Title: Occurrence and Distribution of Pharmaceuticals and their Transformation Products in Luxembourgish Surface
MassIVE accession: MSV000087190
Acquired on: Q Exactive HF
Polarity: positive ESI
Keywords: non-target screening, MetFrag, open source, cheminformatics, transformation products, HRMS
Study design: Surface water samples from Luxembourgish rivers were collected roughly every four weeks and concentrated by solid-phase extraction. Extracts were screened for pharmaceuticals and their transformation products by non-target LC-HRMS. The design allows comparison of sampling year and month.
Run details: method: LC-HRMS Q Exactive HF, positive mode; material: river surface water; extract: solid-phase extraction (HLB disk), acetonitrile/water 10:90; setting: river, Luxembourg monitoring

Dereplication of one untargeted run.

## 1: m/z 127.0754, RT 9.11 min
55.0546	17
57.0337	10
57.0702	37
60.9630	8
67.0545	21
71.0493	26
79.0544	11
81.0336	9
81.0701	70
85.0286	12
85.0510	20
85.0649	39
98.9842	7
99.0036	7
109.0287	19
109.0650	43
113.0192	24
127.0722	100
The ion is best explained as C7H11O2+.
Fragment ions: 55.0546 C4H7+ | 57.0337 C3H5O+ | 57.0702 C4H9+ | 67.0545 C5H7+ | 71.0493 C4H7O+ | 79.0544 C6H7+ | 81.0336 C5H5O+ | 81.0701 C6H9+ | 85.0286 C4H5O2+ | 85.0649 C5H9O+ | 109.0650 C7H9O+

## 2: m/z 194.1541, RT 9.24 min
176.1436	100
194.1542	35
Likely formula C12H19NO ([M+H]+, ion C12H20NO+).
Structure candidates for C12H19NO [M+H]+, most likely first: Etafedrine, CCN(C)C(C)C(O)c1ccccc1 0.29 | 2-(methylamino)-1-(4-propan-2-ylphenyl)ethanol, CNCC(O)c1ccc(C(C)C)cc1 0.06 | 2-(butylamino)-1-phenylethanol, CCCCNCC(O)c1ccccc1 0.03 | other 0.62
Fragment ions: 176.1436 C12H18N+ | 194.1542 precursor

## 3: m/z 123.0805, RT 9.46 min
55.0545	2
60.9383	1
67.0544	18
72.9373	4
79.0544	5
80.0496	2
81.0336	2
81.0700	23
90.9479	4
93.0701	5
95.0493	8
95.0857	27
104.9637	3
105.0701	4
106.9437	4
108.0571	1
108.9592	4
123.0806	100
Likely formula C8H10O ([M+H]+, ion C8H11O+). Likely class: Phenols.
Structure candidates for C8H10O [M+H]+, most likely first: 3,4-Xylenol, Cc1ccc(O)cc1C 0.06 | 2-Methylbenzyl alcohol, Cc1ccccc1CO 0.04 | 2,4-dimethylphenol, Cc1ccc(O)c(C)c1 0.04 | 4-Ethylphenol, CCc1ccc(O)cc1 0.04 | 2,6-Xylenol, Cc1cccc(C)c1O 0.04 | other 0.78
Fragment ions: 55.0545 C4H7+ | 67.0544 C5H7+ | 79.0544 C6H7+ | 81.0336 C5H5O+ | 81.0700 C6H9+ | 93.0701 C7H9+ | 95.0493 C6H7O+ | 95.0857 C7H11+ | 105.0701 C8H9+ | 123.0806 precursor

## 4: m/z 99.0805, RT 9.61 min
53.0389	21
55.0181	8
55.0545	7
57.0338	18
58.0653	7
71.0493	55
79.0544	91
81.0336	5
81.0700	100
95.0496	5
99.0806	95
Likely formula C6H10O ([M+H]+, ion C6H11O+).
Structure candidates for C6H10O [M+H]+, most likely first: Methylpentynol, C#CC(C)(O)CC 0.17 | Cyclohexanone, O=C1CCCCC1 0.06 | 1-cyclobutylethanone, CC(=O)C1CCC1 0.05 | other 0.72
Fragment ions: 53.0389 C4H5+ | 55.0181 C3H3O+ | 55.0545 C4H7+ | 57.0338 C3H5O+ | 71.0493 C4H7O+ | 81.0700 C6H9+ | 99.0806 precursor

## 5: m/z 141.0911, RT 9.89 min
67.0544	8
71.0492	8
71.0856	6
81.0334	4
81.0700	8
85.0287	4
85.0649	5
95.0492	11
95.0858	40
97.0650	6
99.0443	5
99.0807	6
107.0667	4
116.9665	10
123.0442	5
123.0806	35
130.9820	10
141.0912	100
Composition C8H13O2+; not identified further.
Fragment ions: 67.0544 C5H7+ | 71.0492 C4H7O+ | 71.0856 C5H11+ | 81.0334 C5H5O+ | 81.0700 C6H9+ | 85.0287 C4H5O2+ | 85.0649 C5H9O+ | 95.0492 C6H7O+ | 95.0858 C7H11+ | 97.0650 C6H9O+ | 99.0443 C5H7O2+ | 99.0807 C6H11O+ | 123.0806 C8H11O+ | 141.0912 precursor

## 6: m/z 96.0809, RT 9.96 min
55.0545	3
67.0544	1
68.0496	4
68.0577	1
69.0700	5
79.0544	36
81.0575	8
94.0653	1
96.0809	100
Composition C6H10N+; not identified further.
Fragment ions: 55.0545 C4H7+ | 68.0496 C4H6N+ | 69.0700 C5H9+ | 79.0544 C6H7+ | 96.0809 precursor

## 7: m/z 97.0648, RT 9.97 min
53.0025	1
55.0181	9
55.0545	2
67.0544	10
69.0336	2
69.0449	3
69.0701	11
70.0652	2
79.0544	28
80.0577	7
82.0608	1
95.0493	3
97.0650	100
Composition C6H9O+; not identified further. Likely class: Organooxygen compounds.
Fragment ions: 53.0025 C3HO+ | 55.0181 C3H3O+ | 55.0545 C4H7+ | 67.0544 C5H7+ | 69.0336 C4H5O+ | 69.0701 C5H9+ | 79.0544 C6H7+ | 97.0650 precursor

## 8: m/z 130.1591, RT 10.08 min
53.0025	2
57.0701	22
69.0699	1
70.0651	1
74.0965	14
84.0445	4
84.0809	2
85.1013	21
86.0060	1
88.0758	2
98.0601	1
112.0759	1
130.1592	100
Composition C8H20N+; not identified further. Likely class: Organonitrogen compounds.
Fragment ions: 57.0701 C4H9+ | 74.0965 C4H12N+ | 85.1013 C6H13+ | 130.1592 precursor

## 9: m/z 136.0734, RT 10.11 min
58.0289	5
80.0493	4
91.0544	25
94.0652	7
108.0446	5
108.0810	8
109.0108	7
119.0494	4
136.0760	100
Composition C8H10NO+; not identified further.
Fragment ions: 58.0289 C2H4NO+ | 80.0493 C5H6N+ | 91.0544 C7H7+ | 94.0652 C6H8N+ | 108.0446 C6H6NO+ | 108.0810 C7H10N+ | 119.0494 C8H7O+ | 136.0760 precursor

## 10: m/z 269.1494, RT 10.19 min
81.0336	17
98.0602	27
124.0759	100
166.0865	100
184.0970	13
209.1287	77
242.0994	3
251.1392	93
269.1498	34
Likely formula C13H20N2O4 ([M+H]+, ion C13H21N2O4+).
Structure candidates for C13H20N2O4 [M+H]+, most likely first: O=C(O)CC(CCN1CCCC1=O)N1CCCC1=O (in silico) 0.15 | other 0.85
Fragment ions: 81.0336 C5H5O+ | 98.0602 C5H8NO+ | 124.0759 C7H10NO+ | 166.0865 C9H12NO2+ | 184.0970 C9H14NO3+ | 209.1287 C11H17N2O2+ | 251.1392 C13H19N2O3+ | 269.1498 precursor

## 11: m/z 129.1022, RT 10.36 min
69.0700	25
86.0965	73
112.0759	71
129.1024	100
Composition C6H13N2O+; not identified further.
Fragment ions: 69.0700 C5H9+ | 86.0965 C5H12N+ | 112.0759 C6H10NO+ | 129.1024 precursor

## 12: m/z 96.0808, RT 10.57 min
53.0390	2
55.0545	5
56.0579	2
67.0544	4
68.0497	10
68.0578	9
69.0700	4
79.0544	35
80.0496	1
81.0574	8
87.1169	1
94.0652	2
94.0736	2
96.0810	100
Composition C6H10N+; not identified further.
Fragment ions: 53.0390 C4H5+ | 55.0545 C4H7+ | 67.0544 C5H7+ | 68.0497 C4H6N+ | 69.0700 C5H9+ | 79.0544 C6H7+

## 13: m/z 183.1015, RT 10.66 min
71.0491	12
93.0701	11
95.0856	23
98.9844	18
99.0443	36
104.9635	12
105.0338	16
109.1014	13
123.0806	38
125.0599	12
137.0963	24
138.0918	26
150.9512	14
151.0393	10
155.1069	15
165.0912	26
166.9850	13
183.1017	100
Likely formula C10H14O3 ([M+H]+, ion C10H15O3+).
Fragment ions: 71.0491 C4H7O+ | 93.0701 C7H9+ | 95.0856 C7H11+ | 99.0443 C5H7O2+ | 105.0338 C7H5O+ | 109.1014 C8H13+ | 123.0806 C8H11O+ | 125.0599 C7H9O2+ | 137.0963 C9H13O+ | 155.1069 C9H15O2+ | 165.0912 C10H13O2+ | 183.1017 precursor

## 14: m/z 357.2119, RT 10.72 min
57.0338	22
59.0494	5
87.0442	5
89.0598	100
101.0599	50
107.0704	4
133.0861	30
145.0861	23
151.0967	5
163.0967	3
Likely formula C15H32O9 ([M+H]+, ion C15H33O9+). Likely class: Glycerolipids.
Structure candidates for C15H32O9 [M+H]+, most likely first: 1,3-bis[2-[2-(2-hydroxyethoxy)ethoxy]ethoxy]propan-2-ol, OCCOCCOCCOCC(O)COCCOCCOCCO 0.10 | OCCOCCOCCOCCOCC(O)COCCOCCO (in silico) 0.07 | other 0.83
Fragment ions: 57.0338 C3H5O+ | 59.0494 C3H7O+ | 87.0442 C4H7O2+ | 89.0598 C4H9O2+ | 101.0599 C5H9O2+ | 107.0704 C4H11O3+ | 133.0861 C6H13O3+ | 145.0861 C7H13O3+ | 151.0967 C6H15O4+

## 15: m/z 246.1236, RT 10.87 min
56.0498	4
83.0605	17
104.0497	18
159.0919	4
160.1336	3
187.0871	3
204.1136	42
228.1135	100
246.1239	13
[M+H]+, C13H15N3O2, CC(=O)Nc1c(C)n(C)n(-c2ccccc2)c1=O, 4-Acetamidoantipyrine [level 2]. Compound class: Azoles.
Fragment ions: 56.0498 C3H6N+ | 83.0605 C4H7N2+ | 104.0497 C7H6N+ | 159.0919 C10H11N2+ | 187.0871 C11H11N2O+ (piece *c1c(C)n(C)n(-c2ccccc2)c1=O) | 204.1136 C11H14N3O+ | 228.1135 C13H14N3O+ | 246.1239 precursor

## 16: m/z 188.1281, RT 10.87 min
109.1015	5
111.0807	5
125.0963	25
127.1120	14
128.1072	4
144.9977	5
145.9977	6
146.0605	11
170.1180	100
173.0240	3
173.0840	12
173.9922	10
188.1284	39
Composition C9H18NO3+; not identified further.
Fragment ions: 109.1015 C8H13+ | 111.0807 C7H11O+ | 125.0963 C8H13O+ | 127.1120 C8H15O+ | 128.1072 C7H14NO+ | 170.1180 C9H16NO2+ | 188.1284 precursor

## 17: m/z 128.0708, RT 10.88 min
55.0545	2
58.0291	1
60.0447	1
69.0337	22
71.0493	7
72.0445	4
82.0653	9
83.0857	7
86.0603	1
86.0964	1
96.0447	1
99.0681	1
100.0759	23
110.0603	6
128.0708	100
Likely formula C6H9NO2 ([M+H]+, ion C6H10NO2+).
Fragment ions: 55.0545 C4H7+ | 58.0291 C2H4NO+ | 60.0447 C2H6NO+ | 69.0337 C4H5O+ | 71.0493 C4H7O+ | 72.0445 C3H6NO+ | 82.0653 C5H8N+ | 100.0759 C5H10NO+ | 110.0603 C6H8NO+ | 128.0708 precursor

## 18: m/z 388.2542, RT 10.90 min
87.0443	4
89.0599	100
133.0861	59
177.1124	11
[M+NH4]+ of C16H34O9: Octaethylene glycol, OCCOCCOCCOCCOCCOCCOCCOCCO, or an isomer much like it. Likely class: Organooxygen compounds.
Structure candidates for C16H34O9 [M+NH4]+, most likely first: Octaethylene glycol, OCCOCCOCCOCCOCCOCCOCCOCCO 0.46 | other 0.54
Fragment ions: 89.0599 C4H9O2+ | 133.0861 C6H13O3+ | 177.1124 C8H17O4+

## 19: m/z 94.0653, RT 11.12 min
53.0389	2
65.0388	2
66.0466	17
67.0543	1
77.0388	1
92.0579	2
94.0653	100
Composition C6H8N+; not identified further. Likely class: Benzene and substituted derivatives.
Fragment ions: 53.0389 C4H5+ | 65.0388 C5H5+ | 77.0388 C6H5+

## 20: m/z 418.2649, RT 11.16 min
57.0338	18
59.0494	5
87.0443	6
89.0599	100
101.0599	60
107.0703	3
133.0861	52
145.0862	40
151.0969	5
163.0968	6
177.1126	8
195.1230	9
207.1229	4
Likely formula C17H36O10 ([M+NH4]+, ion C17H40NO10+). Likely class: Glycerolipids.
Structure candidates for C17H36O10 [M+NH4]+, most likely first: OCCOCCOCCOCCOCCOCC(O)COCCOCCO (in silico) 0.08 | OCCOCCOCCOCCOCC(O)COCCOCCOCCO (in silico) 0.07 | other 0.85
Fragment ions: 57.0338 C3H5O+ | 59.0494 C3H7O+ | 87.0443 C4H7O2+ | 89.0599 C4H9O2+ | 101.0599 C5H9O2+ | 133.0861 C6H13O3+ | 145.0862 C7H13O3+ | 151.0969 C6H15O4+ | 163.0968 C7H15O4+ | 177.1126 C8H17O4+ | 195.1230 C8H19O5+ | 207.1229 C9H19O5+

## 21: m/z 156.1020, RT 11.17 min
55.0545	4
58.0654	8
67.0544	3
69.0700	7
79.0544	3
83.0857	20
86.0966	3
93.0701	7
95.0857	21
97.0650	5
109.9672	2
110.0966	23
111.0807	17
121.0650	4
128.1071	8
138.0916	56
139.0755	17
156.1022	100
Likely formula C8H13NO2 ([M+H]+, ion C8H14NO2+).
Fragment ions: 55.0545 C4H7+ | 58.0654 C3H8N+ | 67.0544 C5H7+ | 69.0700 C5H9+ | 79.0544 C6H7+ | 83.0857 C6H11+ | 86.0966 C5H12N+ | 93.0701 C7H9+ | 95.0857 C7H11+ | 97.0650 C6H9O+ | 110.0966 C7H12N+ | 111.0807 C7H11O+ | 121.0650 C8H9O+ | 128.1071 C7H14NO+ | 138.0916 C8H12NO+ | 139.0755 C8H11O2+ | 156.1022 precursor

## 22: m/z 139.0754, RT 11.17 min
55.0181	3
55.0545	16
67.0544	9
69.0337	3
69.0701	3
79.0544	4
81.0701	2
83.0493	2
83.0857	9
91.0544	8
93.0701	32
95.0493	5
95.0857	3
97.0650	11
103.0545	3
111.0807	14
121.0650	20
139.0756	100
Composition C8H11O2+; not identified further.
Fragment ions: 55.0181 C3H3O+ | 55.0545 C4H7+ | 67.0544 C5H7+ | 69.0337 C4H5O+ | 69.0701 C5H9+ | 79.0544 C6H7+ | 81.0701 C6H9+ | 83.0493 C5H7O+ | 83.0857 C6H11+ | 91.0544 C7H7+ | 93.0701 C7H9+ | 95.0493 C6H7O+ | 95.0857 C7H11+ | 97.0650 C6H9O+ | 103.0545 C8H7+ | 111.0807 C7H11O+ | 121.0650 C8H9O+ | 139.0756 precursor

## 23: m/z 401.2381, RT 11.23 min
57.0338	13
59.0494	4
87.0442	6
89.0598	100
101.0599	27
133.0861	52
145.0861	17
Likely formula C17H36O10 ([M+H]+, ion C17H37O10+).
Structure candidates for C17H36O10 [M+H]+, most likely first: OCCOCCOCCOCCOCC(O)COCCOCCOCCO (in silico) 0.08 | OCCOCCOCCOCCOCC(CO)OCCOCCOCCO (in silico) 0.03 | other 0.89
Fragment ions: 57.0338 C3H5O+ | 87.0442 C4H7O2+ | 89.0598 C4H9O2+ | 101.0599 C5H9O2+ | 133.0861 C6H13O3+ | 145.0861 C7H13O3+

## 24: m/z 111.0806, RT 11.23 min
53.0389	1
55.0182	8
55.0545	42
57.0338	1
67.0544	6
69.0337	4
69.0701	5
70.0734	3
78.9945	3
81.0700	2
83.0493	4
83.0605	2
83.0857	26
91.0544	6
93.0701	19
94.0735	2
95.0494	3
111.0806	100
Composition C7H11O+; not identified further.
Fragment ions: 55.0182 C3H3O+ | 55.0545 C4H7+ | 67.0544 C5H7+ | 69.0337 C4H5O+ | 69.0701 C5H9+ | 81.0700 C6H9+ | 83.0493 C5H7O+ | 83.0857 C6H11+ | 93.0701 C7H9+ | 95.0494 C6H7O+ | 111.0806 precursor

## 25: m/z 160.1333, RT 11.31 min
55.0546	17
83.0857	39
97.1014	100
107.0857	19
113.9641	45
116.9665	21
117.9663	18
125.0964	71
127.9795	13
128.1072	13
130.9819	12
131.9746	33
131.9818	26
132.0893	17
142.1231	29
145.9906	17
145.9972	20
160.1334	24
Composition C8H18NO2+; not identified further.
Fragment ions: 55.0546 C4H7+ | 83.0857 C6H11+ | 97.1014 C7H13+ | 107.0857 C8H11+ | 125.0964 C8H13O+ | 128.1072 C7H14NO+ | 142.1231 C8H16NO+ | 160.1334 precursor

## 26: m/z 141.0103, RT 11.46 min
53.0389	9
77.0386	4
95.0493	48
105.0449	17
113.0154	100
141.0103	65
Likely formula C7H5ClO ([M+H]+, ion C7H6ClO+). Likely class: Benzene and substituted derivatives.
Structure candidates for C7H5ClO [M+H]+, most likely first: 4-Chlorobenzaldehyde, O=Cc1ccc(Cl)cc1 0.24 | 2-Chlorobenzaldehyde, O=Cc1ccccc1Cl 0.13 | 3-chlorobenzaldehyde, O=Cc1cccc(Cl)c1 0.10 | other 0.53
Fragment ions: 53.0389 C4H5+ | 113.0154 C6H6Cl+ | 141.0103 precursor

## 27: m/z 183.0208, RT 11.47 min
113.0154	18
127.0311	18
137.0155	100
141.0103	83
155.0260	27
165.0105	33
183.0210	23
Level 3: related to the [M+H-H2O]+ ion of Tropic acid, O=C(O)C(CO)c1ccccc1, with +Cl -H (+33.9610 Da). (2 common, 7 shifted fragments) That gives C9H8ClO2+. Likely change: a chlorinated form.
Fragment ions: 113.0154 C6H6Cl+ | 127.0311 C7H8Cl+ | 137.0155 C8H6Cl+ | 141.0103 C7H6ClO+ | 155.0260 C8H8ClO+ | 165.0105 C9H6ClO+ | 183.0210 precursor

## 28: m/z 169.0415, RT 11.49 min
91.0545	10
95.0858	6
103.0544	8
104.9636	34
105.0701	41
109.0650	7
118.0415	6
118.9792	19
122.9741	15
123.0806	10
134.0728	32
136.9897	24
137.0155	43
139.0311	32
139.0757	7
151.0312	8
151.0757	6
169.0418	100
Composition C9H10ClO+; not identified further.
Structure candidates for C9H11ClO2 [M+H-H2O]+, most likely first: 1-(4-chlorophenyl)-2-methoxyethanol, COCC(O)c1ccc(Cl)cc1 0.10 | other 0.90
Fragment ions: 91.0545 C7H7+ | 103.0544 C8H7+ | 105.0701 C8H9+ | 109.0650 C7H9O+ | 134.0728 C9H10O+• | 137.0155 C8H6Cl+ | 139.0311 C8H8Cl+ | 151.0312 C9H8Cl+ | 169.0418 precursor

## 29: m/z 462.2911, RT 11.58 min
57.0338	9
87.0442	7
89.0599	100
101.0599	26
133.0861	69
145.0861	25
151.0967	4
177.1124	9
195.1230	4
Likely formula C19H40O11 ([M+NH4]+, ion C19H44NO11+). Likely class: Glycerolipids.
Structure candidates for C19H40O11 [M+NH4]+, most likely first: OCCOCCOCCOCCOCC(O)COCCOCCOCCOCCO (in silico) 0.06 | OCCOCCOCCOCCOCCOCC(O)COCCOCCOCCO (in silico) 0.05 | other 0.89
Fragment ions: 57.0338 C3H5O+ | 87.0442 C4H7O2+ | 89.0599 C4H9O2+ | 101.0599 C5H9O2+ | 133.0861 C6H13O3+ | 145.0861 C7H13O3+ | 151.0967 C6H15O4+ | 177.1124 C8H17O4+ | 195.1230 C8H19O5+
